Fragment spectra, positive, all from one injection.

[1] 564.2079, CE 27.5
STRONG, above 30% of base peak	564.2075 [C27H34NO12+ precursor],207.0652 [C11H11O4+],196.0969 [C10H14NO3+],175.0390 [C10H7O3+]
MEDIUM, 5-30%	179.0704 [C10H11O3+],178.0862 [C10H12NO2+],161.0597 [C10H9O2+],151.0753 [C9H11O2+],147.0441 [C9H7O2+],119.0494 [C8H7O+]
WEAK, below 5%	143.0491 [C10H7O+],109.0290 [C6H5O2+],91.0548 [C7H7+],81.0342 [C5H5O+]
Annotation: C27H34NO12+; most likely C27H33NO12 as [M+H]+. No structure assigned.

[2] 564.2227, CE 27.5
STRONG, above 30% of base peak	546.2124 [C31H32NO8+ loss of H2O],518.2175 [C30H32NO7+ loss of CH2O2],500.2078 [C30H30NO6+ loss of CH2O2 + H2O],472.2114 [C29H30NO5+ loss of C2H4O4]
MEDIUM, 5-30%	456.2174 [C29H30NO4+ loss of C2H4O5],444.2173 [C28H30NO4+ loss of C3H4O5],389.1256,388.1194 [C23H18NO5+ loss of C8H16O4],375.1103,374.1020 [C22H16NO5+ loss of C9H18O4]
WEAK, below 5%	457.1884,374.1425
Annotation: Tentative composition C31H34NO9+.

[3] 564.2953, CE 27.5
STRONG, above 30% of base peak	124.0395 [C6H6NO2+]
WEAK, below 5%	381.2428 [C25H33O3+ loss of C8H9NO4]
Annotation: Ion formula C33H42NO7+; adduct and structure open. Likely class: Prenol lipids.

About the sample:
Species named by the depositors: Coptis chinensis
Instrument: Q Exactive
Title: Reference metabolome of Coptis chinensis, several tissues, redundant spectra removed
